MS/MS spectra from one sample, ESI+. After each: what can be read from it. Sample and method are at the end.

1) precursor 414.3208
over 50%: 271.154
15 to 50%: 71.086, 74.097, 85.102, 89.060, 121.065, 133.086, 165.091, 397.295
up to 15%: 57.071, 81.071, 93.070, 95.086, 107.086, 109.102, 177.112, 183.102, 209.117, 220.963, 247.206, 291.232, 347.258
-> Composition C23H44NO5+; not identified further. Estimated probability 1.00. Retention time: 634 s.
Assigned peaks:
  397.295 = C23H41O5+
  347.258 = C22H35O3+
  271.154 = C14H23O5+
  209.117 = C12H17O3+
  183.102 = C10H15O3+
  165.091 = C10H13O2+
  121.065 = C8H9O+
  95.086 = C7H11+
  93.070 = C7H9+
  85.102 = C6H13+
  71.086 = C5H11+
  57.071 = C4H9+

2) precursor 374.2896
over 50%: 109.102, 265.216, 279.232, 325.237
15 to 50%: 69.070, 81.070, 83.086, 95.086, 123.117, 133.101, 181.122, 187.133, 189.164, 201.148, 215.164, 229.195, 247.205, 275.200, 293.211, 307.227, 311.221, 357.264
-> Composition C20H40NO5+; not identified further. Estimated probability 1.00. Retention time: 620 s.
Assigned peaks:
  357.264 = C20H37O5+
  325.237 = C19H33O4+
  311.221 = C18H31O4+
  307.227 = C19H31O3+
  293.211 = C18H29O3+
  279.232 = C18H31O2+
  275.200 = C18H27O2+
  265.216 = C17H29O2+
  247.205 = C17H27O+
  229.195 = C17H25+
  215.164 = C12H23O3+
  201.148 = C11H21O3+
  189.164 = C14H21+
  187.133 = C10H19O3+
  181.122 = C11H17O2+
  133.101 = C10H13+
  123.117 = C9H15+
  109.102 = C8H13+
  95.086 = C7H11+
  83.086 = C6H11+
  81.070 = C6H9+
  69.070 = C5H9+

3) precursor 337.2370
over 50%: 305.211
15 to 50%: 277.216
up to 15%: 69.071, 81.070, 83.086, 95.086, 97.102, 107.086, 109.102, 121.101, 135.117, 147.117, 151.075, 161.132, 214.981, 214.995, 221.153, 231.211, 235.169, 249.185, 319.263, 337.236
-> Composition C20H33O4+; not identified further. Estimated probability 1.00. Retention time: 639 s.
Assigned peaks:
  337.236 = C20H33O4+ (precursor)
  305.211 = C19H29O3+
  277.216 = C18H29O2+
  249.185 = C16H25O2+
  235.169 = C15H23O2+
  231.211 = C17H27+
  221.153 = C14H21O2+
  161.132 = C12H17+
  151.075 = C9H11O2+
  147.117 = C11H15+
  135.117 = C10H15+
  121.101 = C9H13+
  109.102 = C8H13+
  107.086 = C8H11+
  97.102 = C7H13+
  95.086 = C7H11+
  83.086 = C6H11+
  81.070 = C6H9+
  69.071 = C5H9+

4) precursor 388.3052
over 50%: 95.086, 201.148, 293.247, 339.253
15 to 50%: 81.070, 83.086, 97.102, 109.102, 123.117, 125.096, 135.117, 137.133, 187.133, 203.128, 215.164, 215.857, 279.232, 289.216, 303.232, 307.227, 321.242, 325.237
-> Composition C21H42NO5+; not identified further. Likely class: Fatty Acyls. Estimated probability 1.00. Retention time: 635 s.
Assigned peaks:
  339.253 = C20H35O4+
  325.237 = C19H33O4+
  321.242 = C20H33O3+
  307.227 = C19H31O3+
  303.232 = C20H31O2+
  293.247 = C19H33O2+
  289.216 = C19H29O2+
  279.232 = C18H31O2+
  215.164 = C12H23O3+
  203.128 = C10H19O4+
  201.148 = C11H21O3+
  187.133 = C10H19O3+
  137.133 = C10H17+
  135.117 = C10H15+
  125.096 = C8H13O+
  123.117 = C9H15+
  109.102 = C8H13+
  97.102 = C7H13+
  95.086 = C7H11+
  83.086 = C6H11+
  81.070 = C6H9+

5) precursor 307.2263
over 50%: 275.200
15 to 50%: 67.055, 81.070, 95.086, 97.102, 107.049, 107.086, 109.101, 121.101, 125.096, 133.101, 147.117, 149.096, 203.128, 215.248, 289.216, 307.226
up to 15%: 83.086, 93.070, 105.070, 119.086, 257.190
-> Composition C19H31O3+; not identified further. Estimated probability 1.00. Retention time: 642 s.
Assigned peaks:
  307.226 = C19H31O3+ (precursor)
  275.200 = C18H27O2+
  257.190 = C18H25O+
  149.096 = C10H13O+
  147.117 = C11H15+
  133.101 = C10H13+
  125.096 = C8H13O+
  121.101 = C9H13+
  119.086 = C9H11+
  109.101 = C8H13+
  107.086 = C8H11+
  107.049 = C7H7O+
  105.070 = C8H9+
  97.102 = C7H13+
  95.086 = C7H11+
  93.070 = C7H9+
  83.086 = C6H11+
  81.070 = C6H9+
  67.055 = C5H7+

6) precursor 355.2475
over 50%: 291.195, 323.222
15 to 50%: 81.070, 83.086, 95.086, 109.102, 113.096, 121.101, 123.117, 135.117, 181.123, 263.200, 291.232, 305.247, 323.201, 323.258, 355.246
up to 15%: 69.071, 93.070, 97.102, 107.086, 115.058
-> Ion C20H35O5+, likely [M+H]+ of C20H34O5; structure open. Estimated probability 0.92. Retention time: 638 s.
Assigned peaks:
  355.246 = C20H35O5+ (precursor)
  323.222 = C19H31O4+
  291.232 = C19H31O2+
  291.195 = C18H27O3+
  263.200 = C17H27O2+
  181.123 = C11H17O2+
  135.117 = C10H15+
  123.117 = C9H15+
  121.101 = C9H13+
  113.096 = C7H13O+
  109.102 = C8H13+
  107.086 = C8H11+
  97.102 = C7H13+
  95.086 = C7H11+
  93.070 = C7H9+
  83.086 = C6H11+
  81.070 = C6H9+
  69.071 = C5H9+

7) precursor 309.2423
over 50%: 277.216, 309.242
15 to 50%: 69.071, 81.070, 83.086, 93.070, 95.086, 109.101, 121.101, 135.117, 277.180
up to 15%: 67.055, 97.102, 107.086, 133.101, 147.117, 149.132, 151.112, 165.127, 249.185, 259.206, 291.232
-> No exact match. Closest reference: FA 18:1;O methyl ester ([M+H-H2O]+ 295.2632), shifted by +13.9793 (+O -H2). Ion formula C19H33O3+. The formula is firmer than the structure. Retention time: 622 s.
Assigned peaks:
  309.242 = C19H33O3+ (precursor)
  277.216 = C18H29O2+
  259.206 = C18H27O+
  165.127 = C11H17O+
  151.112 = C10H15O+
  149.132 = C11H17+
  147.117 = C11H15+
  135.117 = C10H15+
  133.101 = C10H13+
  121.101 = C9H13+
  109.101 = C8H13+
  107.086 = C8H11+
  97.102 = C7H13+
  95.086 = C7H11+
  93.070 = C7H9+
  83.086 = C6H11+
  81.070 = C6H9+
  69.071 = C5H9+
  67.055 = C5H7+

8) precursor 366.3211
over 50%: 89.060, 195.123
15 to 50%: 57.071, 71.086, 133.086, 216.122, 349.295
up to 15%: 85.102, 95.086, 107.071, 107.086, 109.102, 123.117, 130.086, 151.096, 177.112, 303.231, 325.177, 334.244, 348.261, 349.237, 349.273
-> Ion C19H44NO5+, likely [M+NH4]+ of C19H40O5; structure open. Likely class: Organooxygen compounds. Estimated probability 0.95. Retention time: 628 s.
Structure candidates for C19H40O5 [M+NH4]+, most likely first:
  2-[2-[2-(2-undecoxyethoxy)ethoxy]ethoxy]ethanol, CCCCCCCCCCCOCCOCCOCCOCCO (49%)
  other (51%)
Assigned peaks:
  349.295 = C19H41O5+
  195.123 = C8H19O5+
  151.096 = C6H15O4+
  109.102 = C8H13+
  107.071 = C4H11O3+
  85.102 = C6H13+
  71.086 = C5H11+
  57.071 = C4H9+

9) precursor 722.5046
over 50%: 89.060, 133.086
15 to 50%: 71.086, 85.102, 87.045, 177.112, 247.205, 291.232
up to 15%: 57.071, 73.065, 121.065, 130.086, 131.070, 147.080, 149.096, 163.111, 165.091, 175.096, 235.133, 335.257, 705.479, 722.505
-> Composition C37H72NO12+; not identified further. Likely class: Phenol ethers. Estimated probability 0.98. Retention time: 627 s.
Assigned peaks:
  722.505 = C37H72NO12+ (precursor)
  705.479 = C37H69O12+
  291.232 = C19H31O2+
  247.205 = C17H27O+
  177.112 = C8H17O4+
  175.096 = C8H15O4+
  165.091 = C10H13O2+
  149.096 = C10H13O+
  147.080 = C10H11O+
  133.086 = C6H13O3+
  131.070 = C6H11O3+
  121.065 = C8H9O+
  89.060 = C4H9O2+
  87.045 = C4H7O2+
  85.102 = C6H13+
  71.086 = C5H11+
  57.071 = C4H9+

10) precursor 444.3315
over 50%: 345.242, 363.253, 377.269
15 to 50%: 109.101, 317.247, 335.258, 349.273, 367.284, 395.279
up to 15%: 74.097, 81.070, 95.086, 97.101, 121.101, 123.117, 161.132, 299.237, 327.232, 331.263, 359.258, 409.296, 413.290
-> Ion C24H46NO6+, likely [M+NH4]+ of C24H42O6; structure open. Estimated probability 0.97. Retention time: 638 s.
Assigned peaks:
  413.290 = C23H41O6+
  409.296 = C24H41O5+
  395.279 = C23H39O5+
  377.269 = C23H37O4+
  363.253 = C22H35O4+
  359.258 = C23H35O3+
  349.273 = C22H37O3+
  345.242 = C22H33O3+
  331.263 = C22H35O2+
  327.232 = C22H31O2+
  317.247 = C21H33O2+
  299.237 = C21H31O+
  161.132 = C12H17+
  123.117 = C9H15+
  121.101 = C9H13+
  109.101 = C8H13+
  97.101 = C7H13+
  95.086 = C7H11+
  81.070 = C6H9+

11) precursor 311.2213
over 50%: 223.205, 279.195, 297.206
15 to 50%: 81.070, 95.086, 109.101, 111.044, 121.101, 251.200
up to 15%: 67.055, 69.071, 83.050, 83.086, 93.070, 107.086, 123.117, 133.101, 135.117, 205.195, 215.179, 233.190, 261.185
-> Composition C18H31O4+; not identified further. Estimated probability 1.00. Retention time: 630 s.
Assigned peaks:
  297.206 = C17H29O4+
  279.195 = C17H27O3+
  261.185 = C17H25O2+
  251.200 = C16H27O2+
  233.190 = C16H25O+
  223.205 = C15H27O+
  215.179 = C16H23+
  205.195 = C15H25+
  135.117 = C10H15+
  133.101 = C10H13+
  123.117 = C9H15+
  121.101 = C9H13+
  111.044 = C6H7O2+
  109.101 = C8H13+
  107.086 = C8H11+
  95.086 = C7H11+
  93.070 = C7H9+
  83.086 = C6H11+
  83.050 = C5H7O+
  81.070 = C6H9+
  69.071 = C5H9+
  67.055 = C5H7+

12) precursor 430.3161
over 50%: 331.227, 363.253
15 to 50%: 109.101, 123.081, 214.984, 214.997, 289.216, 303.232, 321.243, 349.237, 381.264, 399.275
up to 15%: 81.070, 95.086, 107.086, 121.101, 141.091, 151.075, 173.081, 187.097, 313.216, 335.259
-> Ion C23H44NO6+, likely [M+NH4]+ of C23H40O6; structure open. Estimated probability 0.95. Retention time: 641 s.
Assigned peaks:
  399.275 = C22H39O6+
  381.264 = C22H37O5+
  363.253 = C22H35O4+
  349.237 = C21H33O4+
  335.259 = C21H35O3+
  331.227 = C21H31O3+
  321.243 = C20H33O3+
  313.216 = C21H29O2+
  303.232 = C20H31O2+
  187.097 = C9H15O4+
  173.081 = C8H13O4+
  151.075 = C9H11O2+
  141.091 = C8H13O2+
  123.081 = C8H11O+
  121.101 = C9H13+
  109.101 = C8H13+
  107.086 = C8H11+
  95.086 = C7H11+
  81.070 = C6H9+

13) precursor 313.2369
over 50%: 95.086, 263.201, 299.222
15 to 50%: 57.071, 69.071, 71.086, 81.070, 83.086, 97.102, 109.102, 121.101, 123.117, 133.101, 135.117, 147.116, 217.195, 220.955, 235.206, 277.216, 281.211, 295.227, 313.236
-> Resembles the [M+H]+ spectrum of Acaranoic acid (CCCCCCCCCCC1CC(C(=O)O)C(C)C(=O)O1, m/z 299.2217); the precursor differs by +CH2. Ion C18H33O4+, neutral C18H32O4. The formula is firmer than the structure. Retention time: 623 s.
Assigned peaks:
  313.236 = C18H33O4+ (precursor)
  295.227 = C18H31O3+
  281.211 = C17H29O3+
  277.216 = C18H29O2+
  263.201 = C17H27O2+
  235.206 = C16H27O+
  217.195 = C16H25+
  147.116 = C11H15+
  135.117 = C10H15+
  133.101 = C10H13+
  123.117 = C9H15+
  121.101 = C9H13+
  109.102 = C8H13+
  97.102 = C7H13+
  95.086 = C7H11+
  83.086 = C6H11+
  81.070 = C6H9+
  71.086 = C5H11+
  69.071 = C5H9+
  57.071 = C4H9+

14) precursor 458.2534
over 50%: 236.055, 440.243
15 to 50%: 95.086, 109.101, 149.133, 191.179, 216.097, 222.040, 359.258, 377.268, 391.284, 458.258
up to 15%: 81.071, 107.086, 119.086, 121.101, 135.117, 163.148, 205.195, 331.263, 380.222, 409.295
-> Composition C26H36NO6+; not identified further. Estimated probability 0.99. Retention time: 641 s.
Assigned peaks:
  458.258 = C26H36NO6+ (precursor)
  440.243 = C26H34NO5+
  380.222 = C24H30NO3+
  359.258 = C23H35O3+
  236.055 = C11H10NO5+
  222.040 = C10H8NO5+
  205.195 = C15H25+
  191.179 = C14H23+
  163.148 = C12H19+
  149.133 = C11H17+
  135.117 = C10H15+
  121.101 = C9H13+
  119.086 = C9H11+
  109.101 = C8H13+
  107.086 = C8H11+
  95.086 = C7H11+
  81.071 = C6H9+

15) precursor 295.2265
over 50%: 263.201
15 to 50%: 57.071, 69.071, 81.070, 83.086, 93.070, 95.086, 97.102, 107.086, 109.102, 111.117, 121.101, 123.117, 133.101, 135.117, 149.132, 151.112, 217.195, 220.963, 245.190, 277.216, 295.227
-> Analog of FA 18:2; mass difference +13.9793, +O -H2. So [M+H]+ of C18H30O3. The link is tentative. Retention time: 644 s.
Assigned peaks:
  295.227 = C18H31O3+ (precursor)
  277.216 = C18H29O2+
  151.112 = C10H15O+
  149.132 = C11H17+
  135.117 = C10H15+
  133.101 = C10H13+
  123.117 = C9H15+
  121.101 = C9H13+
  111.117 = C8H15+
  109.102 = C8H13+
  107.086 = C8H11+
  97.102 = C7H13+
  95.086 = C7H11+
  93.070 = C7H9+
  83.086 = C6H11+
  81.070 = C6H9+
  69.071 = C5H9+
  57.071 = C4H9+

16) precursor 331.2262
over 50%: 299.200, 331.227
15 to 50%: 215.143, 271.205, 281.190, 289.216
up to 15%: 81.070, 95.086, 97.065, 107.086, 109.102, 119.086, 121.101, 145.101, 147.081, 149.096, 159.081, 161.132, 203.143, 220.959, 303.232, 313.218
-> Composition C21H31O3+; not identified further. Estimated probability 1.00. May be an in-source fragment of scan 12. Retention time: 639 s.
Assigned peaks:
  331.227 = C21H31O3+ (precursor)
  313.218 = C21H29O2+
  303.232 = C20H31O2+
  299.200 = C20H27O2+
  281.190 = C20H25O+
  271.205 = C19H27O+
  215.143 = C15H19O+
  203.143 = C14H19O+
  161.132 = C12H17+
  159.081 = C11H11O+
  149.096 = C10H13O+
  147.081 = C10H11O+
  145.101 = C11H13+
  121.101 = C9H13+
  119.086 = C9H11+
  109.102 = C8H13+
  107.086 = C8H11+
  97.065 = C6H9O+
  95.086 = C7H11+
  81.070 = C6H9+

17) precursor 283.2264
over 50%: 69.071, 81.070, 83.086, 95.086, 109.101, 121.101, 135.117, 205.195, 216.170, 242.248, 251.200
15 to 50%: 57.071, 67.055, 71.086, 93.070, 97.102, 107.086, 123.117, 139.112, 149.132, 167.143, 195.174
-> Composition C17H31O3+; not identified further. Estimated probability 0.99. Retention time: 643 s.
Assigned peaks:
  251.200 = C16H27O2+
  205.195 = C15H25+
  195.174 = C13H23O+
  167.143 = C11H19O+
  149.132 = C11H17+
  139.112 = C9H15O+
  135.117 = C10H15+
  123.117 = C9H15+
  121.101 = C9H13+
  109.101 = C8H13+
  107.086 = C8H11+
  97.102 = C7H13+
  95.086 = C7H11+
  93.070 = C7H9+
  83.086 = C6H11+
  81.070 = C6H9+
  71.086 = C5H11+
  69.071 = C5H9+
  67.055 = C5H7+
  57.071 = C4H9+

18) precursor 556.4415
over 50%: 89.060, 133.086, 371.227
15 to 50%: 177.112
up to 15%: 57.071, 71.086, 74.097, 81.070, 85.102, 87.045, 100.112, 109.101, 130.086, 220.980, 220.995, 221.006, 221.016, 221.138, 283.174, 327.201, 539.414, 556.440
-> Composition C28H62NO9+; not identified further. Likely class: Organooxygen compounds. Estimated probability 1.00. Retention time: 643 s.
Assigned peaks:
  556.440 = C28H62NO9+ (precursor)
  371.227 = C16H35O9+
  177.112 = C8H17O4+
  133.086 = C6H13O3+
  89.060 = C4H9O2+
  71.086 = C5H11+
  57.071 = C4H9+

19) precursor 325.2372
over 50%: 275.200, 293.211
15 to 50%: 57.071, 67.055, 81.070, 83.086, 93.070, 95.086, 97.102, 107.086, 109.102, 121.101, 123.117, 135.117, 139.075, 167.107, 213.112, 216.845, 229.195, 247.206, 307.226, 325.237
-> Composition C19H33O4+; not identified further. Estimated probability 1.00. Retention time: 625 s.
Assigned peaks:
  325.237 = C19H33O4+ (precursor)
  307.226 = C19H31O3+
  293.211 = C18H29O3+
  275.200 = C18H27O2+
  247.206 = C17H27O+
  229.195 = C17H25+
  213.112 = C11H17O4+
  167.107 = C10H15O2+
  139.075 = C8H11O2+
  135.117 = C10H15+
  123.117 = C9H15+
  121.101 = C9H13+
  109.102 = C8H13+
  107.086 = C8H11+
  97.102 = C7H13+
  95.086 = C7H11+
  93.070 = C7H9+
  83.086 = C6H11+
  81.070 = C6H9+
  67.055 = C5H7+
  57.071 = C4H9+

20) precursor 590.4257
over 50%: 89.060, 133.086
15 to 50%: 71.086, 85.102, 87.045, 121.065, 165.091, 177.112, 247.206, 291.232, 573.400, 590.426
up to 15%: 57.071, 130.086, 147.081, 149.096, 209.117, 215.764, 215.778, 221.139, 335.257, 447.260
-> Composition C31H60NO9+; not identified further. Likely class: Phenol ethers. Estimated probability 1.00. Retention time: 631 s.
Assigned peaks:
  590.426 = C31H60NO9+ (precursor)
  573.400 = C31H57O9+
  447.260 = C22H39O9+
  291.232 = C19H31O2+
  247.206 = C17H27O+
  209.117 = C12H17O3+
  165.091 = C10H13O2+
  149.096 = C10H13O+
  147.081 = C10H11O+
  121.065 = C8H9O+
  87.045 = C4H7O2+
  85.102 = C6H13+
  71.086 = C5H11+
  57.071 = C4H9+

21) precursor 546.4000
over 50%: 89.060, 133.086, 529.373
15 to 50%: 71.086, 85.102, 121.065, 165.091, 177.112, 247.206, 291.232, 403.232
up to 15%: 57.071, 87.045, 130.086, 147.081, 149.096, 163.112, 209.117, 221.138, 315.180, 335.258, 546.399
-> Composition C29H56NO8+; not identified further. Likely class: Benzene and substituted derivatives. Estimated probability 1.00. Retention time: 632 s.
Assigned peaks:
  546.399 = C29H56NO8+ (precursor)
  529.373 = C29H53O8+
  403.232 = C20H35O8+
  315.180 = C16H27O6+
  291.232 = C19H31O2+
  247.206 = C17H27O+
  209.117 = C12H17O3+
  165.091 = C10H13O2+
  163.112 = C11H15O+
  149.096 = C10H13O+
  147.081 = C10H11O+
  121.065 = C8H9O+
  87.045 = C4H7O2+
  85.102 = C6H13+
  71.086 = C5H11+
  57.071 = C4H9+

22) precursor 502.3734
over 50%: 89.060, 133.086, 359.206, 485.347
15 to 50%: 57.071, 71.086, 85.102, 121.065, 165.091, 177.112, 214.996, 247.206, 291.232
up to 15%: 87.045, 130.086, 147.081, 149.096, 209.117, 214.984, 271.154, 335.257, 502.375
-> Composition C27H52NO7+; not identified further. Likely class: Benzene and substituted derivatives. Estimated probability 1.00. Retention time: 632 s.
Assigned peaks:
  502.375 = C27H52NO7+ (precursor)
  485.347 = C27H49O7+
  359.206 = C18H31O7+
  271.154 = C14H23O5+
  247.206 = C17H27O+
  209.117 = C12H17O3+
  165.091 = C10H13O2+
  149.096 = C10H13O+
  147.081 = C10H11O+
  121.065 = C8H9O+
  87.045 = C4H7O2+
  85.102 = C6H13+
  71.086 = C5H11+
  57.071 = C4H9+

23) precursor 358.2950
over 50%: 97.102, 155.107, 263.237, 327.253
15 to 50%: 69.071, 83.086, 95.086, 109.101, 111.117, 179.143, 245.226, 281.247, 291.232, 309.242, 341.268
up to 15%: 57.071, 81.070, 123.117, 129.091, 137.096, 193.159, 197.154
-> Composition C20H40NO4+; not identified further. Estimated probability 1.00. Retention time: 634 s.
Assigned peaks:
  341.268 = C20H37O4+
  327.253 = C19H35O4+
  309.242 = C19H33O3+
  291.232 = C19H31O2+
  281.247 = C18H33O2+
  263.237 = C18H31O+
  245.226 = C18H29+
  197.154 = C12H21O2+
  193.159 = C13H21O+
  179.143 = C12H19O+
  155.107 = C9H15O2+
  137.096 = C9H13O+
  129.091 = C7H13O2+
  123.117 = C9H15+
  111.117 = C8H15+
  109.101 = C8H13+
  97.102 = C7H13+
  95.086 = C7H11+
  83.086 = C6H11+
  81.070 = C6H9+
  69.071 = C5H9+
  57.071 = C4H9+

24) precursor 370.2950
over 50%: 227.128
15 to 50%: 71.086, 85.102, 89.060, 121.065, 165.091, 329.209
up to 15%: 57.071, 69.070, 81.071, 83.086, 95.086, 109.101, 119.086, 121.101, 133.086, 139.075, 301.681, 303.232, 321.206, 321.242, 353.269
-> Ion C21H40NO4+, likely [M+NH4]+ of C21H36O4; structure open. Estimated probability 0.94. Retention time: 637 s.
Assigned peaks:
  353.269 = C21H37O4+
  303.232 = C20H31O2+
  227.128 = C12H19O4+
  165.091 = C10H13O2+
  139.075 = C8H11O2+
  121.101 = C9H13+
  121.065 = C8H9O+
  119.086 = C9H11+
  109.101 = C8H13+
  95.086 = C7H11+
  85.102 = C6H13+
  83.086 = C6H11+
  81.071 = C6H9+
  71.086 = C5H11+
  69.070 = C5H9+
  57.071 = C4H9+

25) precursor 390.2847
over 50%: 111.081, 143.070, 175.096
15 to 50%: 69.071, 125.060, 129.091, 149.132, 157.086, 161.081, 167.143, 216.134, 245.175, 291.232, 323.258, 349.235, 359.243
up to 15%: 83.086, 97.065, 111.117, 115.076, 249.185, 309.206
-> Ion C20H40NO6+, likely [M+NH4]+ of C20H36O6; structure open. Estimated probability 0.88. Retention time: 634 s.
Assigned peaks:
  359.243 = C19H35O6+
  309.206 = C18H29O4+
  291.232 = C19H31O2+
  245.175 = C13H25O4+
  175.096 = C8H15O4+
  167.143 = C11H19O+
  161.081 = C7H13O4+
  157.086 = C8H13O3+
  149.132 = C11H17+
  143.070 = C7H11O3+
  129.091 = C7H13O2+
  125.060 = C7H9O2+
  115.076 = C6H11O2+
  111.117 = C8H15+
  111.081 = C7H11O+
  97.065 = C6H9O+
  83.086 = C6H11+
  69.071 = C5H9+

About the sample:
Source given for the study: environmental samples
This injection: material: algae extract 5% in marine DOM; extract: PPL solid-phase extraction; method: laboratory 8
Project: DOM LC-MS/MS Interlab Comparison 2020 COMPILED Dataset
